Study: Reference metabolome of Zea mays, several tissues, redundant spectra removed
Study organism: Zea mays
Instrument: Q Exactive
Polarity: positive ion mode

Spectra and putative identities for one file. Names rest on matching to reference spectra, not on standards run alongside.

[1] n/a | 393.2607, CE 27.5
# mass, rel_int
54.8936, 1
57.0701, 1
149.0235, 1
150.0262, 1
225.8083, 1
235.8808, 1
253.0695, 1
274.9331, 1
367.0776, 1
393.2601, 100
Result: Not annotated.

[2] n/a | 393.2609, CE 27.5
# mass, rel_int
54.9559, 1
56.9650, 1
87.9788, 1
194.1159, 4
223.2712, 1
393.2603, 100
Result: Unknown.

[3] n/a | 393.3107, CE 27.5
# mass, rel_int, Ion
55.0545, 26, C4H7+
57.0701, 5, C4H9+
67.0543, 31, C5H7+
69.0698, 27, C5H9+
79.0538, 6, C6H7+
81.0698, 49, C6H9+
82.0648, 5, C5H8N+
83.0487, 3, 
83.0853, 19, C6H11+
91.0538, 4, 
92.1023, 5, 
93.0696, 11, C7H9+
95.0853, 34, C7H11+
97.1009, 5, C7H13+
105.0698, 10, C8H9+
107.0851, 14, C8H11+
109.0644, 5, C7H9O+
109.1009, 18, C8H13+
111.0805, 4, 
111.1283, 2, 
119.0852, 13, C9H11+
121.1007, 11, C9H13+
123.1166, 4, 
133.1008, 4, C10H13+
147.0432, 3, 
149.0229, 17, C8H5O3+
149.1324, 6, C11H17+
150.0263, 11, 
161.1322, 4, C12H17+
180.0595, 3, 
231.2103, 4, 
232.1090, 6, 
238.2531, 3, 
266.2473, 100, C17H32NO+
375.2991, 37, C23H39N2O2+
393.3098, 99, C23H41N2O3+ (precursor)
Result: The ion is C23H41N2O3+.

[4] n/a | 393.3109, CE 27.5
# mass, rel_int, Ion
55.0545, 26, C4H7+
57.0701, 4, 
67.0543, 30, C5H7+
69.0699, 29, C5H9+
79.0541, 8, C6H7+
81.0697, 43, C6H9+
82.0651, 7, C5H8N+
83.0853, 18, C6H11+
91.0539, 5, C7H7+
93.0697, 13, C7H9+
95.0853, 39, C7H11+
97.1009, 4, C7H13+
105.0699, 9, C8H9+
107.0853, 10, C8H11+
109.0647, 9, C7H9O+
109.1010, 19, C8H13+
119.0852, 8, C9H11+
121.1009, 9, C9H13+
123.0802, 4, 
123.1167, 6, C9H15+
133.1012, 6, C10H13+
135.1163, 5, C10H15+
137.1320, 3, 
147.1162, 7, C11H15+
149.1321, 7, C11H17+
161.1323, 7, C12H17+
175.1483, 3, 
179.1426, 5, C12H19O+
196.1693, 3, 
231.2103, 8, C17H27+
238.2529, 4, C16H32N+
249.2210, 7, C17H29O+
266.2472, 94, C17H32NO+
357.2890, 3, 
375.2998, 39, C23H39N2O2+
393.3101, 100, C23H41N2O3+ (precursor)
Result: The ion is C23H41N2O3+.

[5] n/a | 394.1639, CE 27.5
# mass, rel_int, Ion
58.9951, 15, 
69.0334, 2, 
69.0699, 35, C5H9+
70.0650, 2, 
76.0214, 100, C2H6NS+
84.0443, 25, C4H6NO+
86.9900, 3, C3H3OS+
98.9753, 2, 
116.0164, 28, C4H6NOS+
130.0494, 7, C5H8NO3+
142.0320, 9, C6H8NOS+
144.0115, 12, C5H6NO2S+
145.0677, 7, C7H13OS+
162.0217, 38, C5H8NO3S+
179.0486, 38, 
189.0767, 2, 
233.0587, 9, C8H13N2O4S+
245.0605, 2, 
265.1199, 11, 
308.0900, 7, C10H18N3O6S+
319.1328, 3, C13H23N2O5S+
394.1624, 9, C15H28N3O7S+ (precursor)
Result: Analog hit: a known compound | CCCCCCCCCC(=O)NC(CCC(=O)NC(CS)C(=O)NCC(=O)O)C(=O)O | [M+H]+ | delta -68.0626 | -C5H8. So [M+H]+ of C15H27N3O7S. Treat the relationship as a lead only.

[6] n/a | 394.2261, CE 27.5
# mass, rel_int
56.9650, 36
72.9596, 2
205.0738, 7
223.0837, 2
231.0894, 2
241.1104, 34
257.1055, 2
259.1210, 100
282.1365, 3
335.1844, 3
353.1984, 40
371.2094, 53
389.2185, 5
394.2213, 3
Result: No confident match or formula.

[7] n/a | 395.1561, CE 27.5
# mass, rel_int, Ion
57.0336, 6, C3H5O+
69.0335, 16, C4H5O+
70.0652, 12, C4H8N+
71.0490, 6, C4H7O+
72.0808, 12, C4H10N+
81.0333, 8, C5H5O+
84.0442, 16, C4H6NO+
84.0809, 5, C5H10N+
86.0962, 7, C5H12N+
88.0390, 5, C3H6NO2+
89.0384, 13, C7H5+
91.0540, 7, C7H7+
99.0438, 8, C5H7O2+
110.0712, 12, C5H8N3+
117.0332, 40, C8H5O+
118.0649, 14, C8H8N+
120.0806, 10, C8H10N+
132.0807, 5, C9H10N+
135.0437, 7, C8H7O2+
145.0283, 92, C9H5O2+
145.0757, 19, C9H9N2+
147.0438, 5, C9H7O2+
147.0915, 8, C9H11N2+
149.0592, 13, C9H9O2+
159.0915, 9, C10H11N2+
173.0706, 67, C10H9N2O+
175.0861, 11, C10H11N2O+
177.0543, 100, C10H9O3+
178.0575, 5, 
191.0811, 78, C10H11N2O2+
202.0706, 5, C8H12NO5+
219.0761, 19, C11H11N2O3+
219.0975, 7, C8H15N2O5+
307.1281, 56, C15H19N2O5+
335.1232, 7, C16H19N2O6+
378.1288, 15, C17H20N3O7+
Result: Ion C17H23N4O7+, likely [M+H]+ of C17H22N4O7; structure open.

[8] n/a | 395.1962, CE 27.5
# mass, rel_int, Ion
86.0963, 5, C5H12N+
91.0541, 11, C7H7+
103.1228, 3, 
119.0489, 30, C8H7O+
147.0439, 100, C9H7O2+
148.0470, 3, 
249.1591, 19, C14H21N2O2+
395.1964, 3, C23H27N2O4+ (precursor)
Result: Ion C23H27N2O4+, likely [M+H]+ of C23H26N2O4; structure open. Likely class: Cinnamic acids and derivatives.
Chance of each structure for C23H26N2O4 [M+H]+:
O=C(C=Cc1ccc(O)cc1)NCCCCCNC(=O)C=Cc1ccc(O)cc1 (in silico) (0.17)
something else (0.83)

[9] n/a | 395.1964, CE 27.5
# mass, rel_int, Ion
72.0806, 4, C4H10N+
89.0384, 13, C7H5+
103.0540, 7, C8H7+
117.0333, 43, C8H5O+
131.0489, 36, C9H7O+
134.0362, 3, 
135.0440, 3, 
145.0282, 100, C9H5O2+
149.0595, 17, C9H9O2+
177.0543, 99, C10H9O3+
202.1222, 10, C13H16NO+
219.1488, 20, C13H19N2O+
245.1283, 3, 
395.1959, 6, C23H27N2O4+ (precursor)
Result: Ion C23H27N2O4+, likely [M+H]+ of C23H26N2O4; structure open. Likely class: Cinnamic acids and derivatives.
Chance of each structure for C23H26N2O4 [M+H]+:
COc1cc(C=CC(=O)N(CCCCN)C(=O)C=Cc2ccccc2)ccc1O (in silico) (0.09)
COc1cc(C=CC(O)=NCCCCNC(=O)C=Cc2ccccc2)ccc1O (in silico) (0.05)
something else (0.86)

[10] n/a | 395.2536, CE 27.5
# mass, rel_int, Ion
59.0605, 12, C2H7N2+
79.0542, 7, C6H7+
81.0697, 8, C6H9+
83.0489, 13, C5H7O+
86.0961, 28, C5H12N+
89.0383, 16, C7H5+
91.0540, 12, C7H7+
95.0853, 18, C7H11+
105.0698, 7, C8H9+
107.0489, 14, C7H7O+
117.0333, 43, C8H5O+
117.0695, 20, C9H9+
123.0802, 54, C8H11O+
131.0487, 52, C9H7O+
131.0851, 16, C10H11+
133.0643, 22, C9H9O+
135.0799, 7, C9H11O+
145.0282, 100, C9H5O2+
145.0646, 23, C10H9O+
145.1014, 17, C11H13+
147.0439, 14, C9H7O2+
149.0599, 23, C9H9O2+
151.0753, 34, C9H11O2+
159.1166, 14, C12H15+
161.0596, 15, C10H9O2+
173.1324, 13, C13H17+
175.1114, 12, C12H15O+
177.0542, 95, C10H9O3+
201.0899, 16, C13H13O2+
201.1271, 58, C14H17O+
219.1375, 23, C14H19O2+
219.1507, 17, 
229.1218, 60, 
247.1327, 27, C15H19O3+
360.2163, 58, C21H30NO4+
378.2267, 43, C21H32NO5+
Result: Tentative composition C21H35N2O5+.

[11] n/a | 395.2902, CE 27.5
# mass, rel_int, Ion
55.0546, 12, C4H7+
67.0543, 32, C5H7+
69.0698, 12, C5H9+
70.0287, 15, C3H4NO+
74.0236, 44, C2H4NO2+
79.0541, 9, C6H7+
81.0697, 30, C6H9+
83.0854, 5, C6H11+
87.0552, 79, C3H7N2O+
88.0392, 100, C3H6NO2+
91.0542, 7, C7H7+
93.0698, 10, C7H9+
95.0853, 25, C7H11+
105.0697, 3, C8H9+
107.0853, 4, C8H11+
109.1011, 8, C8H13+
116.0340, 16, C4H6NO3+
119.0851, 2, C9H11+
121.1009, 5, C9H13+
133.0606, 77, C4H9N2O3+
133.1009, 4, C10H13+
263.2364, 5, 
332.2593, 2, 
350.2672, 5, 
378.2621, 4, 
Result: Lipid FA 18:2 amide of asparagine (C22H38N2O4, [M+H]+), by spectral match. Compound class: N-acyl amide.

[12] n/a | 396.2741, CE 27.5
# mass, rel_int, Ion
55.0545, 10, C4H7+
67.0543, 32, C5H7+
69.0698, 8, C5H9+
74.0235, 72, C2H4NO2+
79.0542, 9, C6H7+
81.0698, 33, C6H9+
83.0853, 5, C6H11+
88.0391, 100, C3H6NO2+
91.0541, 7, C7H7+
93.0697, 9, C7H9+
95.0853, 26, C7H11+
105.0697, 4, C8H9+
107.0853, 8, C8H11+
109.1010, 8, C8H13+
116.0340, 27, C4H6NO3+
119.0853, 20, C9H11+
121.1011, 4, 
123.1165, 4, 
133.1010, 3, 
134.0445, 81, C4H8NO4+
245.2259, 3, 
263.2364, 4, 
Result: Ion C22H38NO5+, likely [M+H]+ of C22H37NO5; structure open. Likely class: Carboxylic acids and derivatives.
